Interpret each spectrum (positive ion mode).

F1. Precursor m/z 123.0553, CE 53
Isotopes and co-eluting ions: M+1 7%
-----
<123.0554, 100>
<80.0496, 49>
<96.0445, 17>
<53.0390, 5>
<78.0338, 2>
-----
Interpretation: Assigned ions: 96.0445 C5H6NO+, 80.0496 C5H6N+. Level 2: Nicotinamide | C6H6N2O | [M+H]+ | NC(=O)c1cccnc1. RT = 138 s

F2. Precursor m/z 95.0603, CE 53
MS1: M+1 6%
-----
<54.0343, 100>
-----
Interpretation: Ion formula C5H7N2+; adduct and structure open. Possibly formed in the source. Confidence 1.00. RT = 138 s

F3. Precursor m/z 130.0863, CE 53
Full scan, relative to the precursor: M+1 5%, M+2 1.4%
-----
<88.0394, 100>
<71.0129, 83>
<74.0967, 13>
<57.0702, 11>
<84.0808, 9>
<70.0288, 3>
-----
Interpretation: Fragment formulas: 88.0394 C3H6NO2+, 74.0967 C4H12N+, 71.0129 C3H3O2+, 57.0702 C4H9+. Likely formula C6H11NO2 ([M+H]+, ion C6H12NO2+). Confidence 0.95. RT = 145 s.
Structure candidates for C6H11NO2 [M+H]+, most likely first: CC(C)NC(=O)C=CO (in silico), p=9% | 3-propoxyprop-2-enamide, CCCOC=CC(N)=O, p=3% | 3-hydroxy-N-propylprop-2-enamide, CCCNC(=O)C=CO, p=3% | none of these, p=85%

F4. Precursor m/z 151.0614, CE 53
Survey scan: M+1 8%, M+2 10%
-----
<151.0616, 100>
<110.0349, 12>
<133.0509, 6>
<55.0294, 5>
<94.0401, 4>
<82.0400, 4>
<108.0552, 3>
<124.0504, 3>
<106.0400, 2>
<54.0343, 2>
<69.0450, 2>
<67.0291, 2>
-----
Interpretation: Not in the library, but it fragments like Hypoxanthine (O=c1[nH]cnc2[nH]cnc12) offset by +14.0157 = +CH2. 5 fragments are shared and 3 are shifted. That gives C6H6N4O ([M+H]+). Most simply one more CH2 (methylated form or homolog), position undetermined. The formula is firmer than the structure. RT = 151 s

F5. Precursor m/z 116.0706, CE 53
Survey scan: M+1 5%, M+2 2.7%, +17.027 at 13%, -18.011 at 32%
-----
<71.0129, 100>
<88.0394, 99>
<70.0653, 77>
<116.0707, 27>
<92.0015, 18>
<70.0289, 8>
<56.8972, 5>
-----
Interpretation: Main product ions: 88.0394 C3H6NO2+, 71.0129 C3H3O2+, 70.0653 C4H8N+, 70.0289 C3H4NO+. Likely formula C5H9NO2 ([M+H]+, ion C5H10NO2+). Confidence 0.97. RT = 152 s

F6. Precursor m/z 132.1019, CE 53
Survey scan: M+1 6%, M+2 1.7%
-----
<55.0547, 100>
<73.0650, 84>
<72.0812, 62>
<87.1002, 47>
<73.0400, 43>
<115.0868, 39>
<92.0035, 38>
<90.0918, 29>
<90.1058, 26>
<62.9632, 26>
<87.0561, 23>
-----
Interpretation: Ion formula C6H14NO2+; adduct and structure open. Confidence 0.99. RT = 155 s

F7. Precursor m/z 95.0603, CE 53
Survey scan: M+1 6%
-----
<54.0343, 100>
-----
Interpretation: Ion formula C5H7N2+; adduct and structure open. Confidence 1.00. RT = 161 s

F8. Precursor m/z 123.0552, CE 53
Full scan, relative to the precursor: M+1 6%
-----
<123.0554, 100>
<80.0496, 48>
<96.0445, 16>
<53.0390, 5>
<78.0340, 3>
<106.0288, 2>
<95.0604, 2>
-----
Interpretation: Losses: H3N (ammonia) to 106.0288, CHN (hydrogen cyanide) to 96.0445, CHNO (isocyanic acid) to 80.0496. C6H6N2O, seen as [M+H]+. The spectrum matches Nicotinamide, NC(=O)c1cccnc1 (MSI level 2). RT = 161 s

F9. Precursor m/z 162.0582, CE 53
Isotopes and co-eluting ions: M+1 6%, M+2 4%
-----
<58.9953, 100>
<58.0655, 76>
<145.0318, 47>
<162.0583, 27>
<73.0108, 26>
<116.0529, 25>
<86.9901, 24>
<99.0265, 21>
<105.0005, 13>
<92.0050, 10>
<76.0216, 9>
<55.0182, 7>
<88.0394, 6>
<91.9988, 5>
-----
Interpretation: Main product ions: 145.0318 C6H9O2S+, 73.0108 C3H5S+, 58.9953 C2H3S+, 58.0655 C3H8N+. Likely formula C6H11NO2S ([M+H]+, ion C6H12NO2S+). Class: Carboxylic acids and derivatives. Confidence 0.98. RT = 161 s.
Structure candidates for C6H11NO2S [M+H]+, most likely first: CC1(C)NC(C(=O)O)CS1, p=29% | 2-ethyl-1,3-thiazolidine-4-carboxylic acid, CCC1NC(C(=O)O)CS1, p=24% | 6-methylthiomorpholine-3-carboxylic acid, CC1CNC(C(=O)O)CS1, p=4% | none of these, p=43%

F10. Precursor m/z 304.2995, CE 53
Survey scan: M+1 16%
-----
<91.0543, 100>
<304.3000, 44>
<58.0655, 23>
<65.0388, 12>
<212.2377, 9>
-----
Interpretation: Fragments: 212.2377 C14H30N+, 91.0543 C7H7+, 65.0388 C5H5+, 58.0655 C3H8N+. Ion formula C21H38N+; adduct and structure open. Class: Benzene and substituted derivatives. Confidence 1.00. RT = 162 s

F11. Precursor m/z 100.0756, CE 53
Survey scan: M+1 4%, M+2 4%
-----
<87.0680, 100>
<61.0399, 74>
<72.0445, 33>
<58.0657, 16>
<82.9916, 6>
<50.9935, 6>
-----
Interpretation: Fragment formulas: 72.0445 C3H6NO+, 58.0657 C3H8N+. Ion formula C5H10NO+; adduct and structure open. Confidence 0.90. RT = 162 s

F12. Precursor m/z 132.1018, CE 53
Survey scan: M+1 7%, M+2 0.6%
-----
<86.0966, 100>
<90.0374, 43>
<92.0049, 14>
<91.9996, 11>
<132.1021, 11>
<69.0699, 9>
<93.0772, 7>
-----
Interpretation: Assigned ions: 86.0966 C5H12N+, 69.0699 C5H9+. Likely formula C6H13NO2 ([M+H]+, ion C6H14NO2+). Confidence 0.99. RT = 165 s.
Structure candidates for C6H13NO2 [M+H]+, most likely first: Norleucine, CCCCC(N)C(=O)O, p=16% | Leucine, CC(C)CC(N)C(=O)O, p=10% | Isoleucine, CCC(C)C(N)C(=O)O, p=7% | none of these, p=67%

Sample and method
Organism: Mus musculus
Mass spectrometer: Thermo Q Exactive Orbitrap
Study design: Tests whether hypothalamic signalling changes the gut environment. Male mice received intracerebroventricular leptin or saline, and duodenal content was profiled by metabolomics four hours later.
Time: 4 h after injection
Treatment: vehicle (saline)
Material: duodenum intestinal content
Sample metadata: chromatography: HILIC; Merck SeQuant ZIC-HILIC (150 x 2.1 mm, 5 µm); treatment group: Vehicle
Dataset: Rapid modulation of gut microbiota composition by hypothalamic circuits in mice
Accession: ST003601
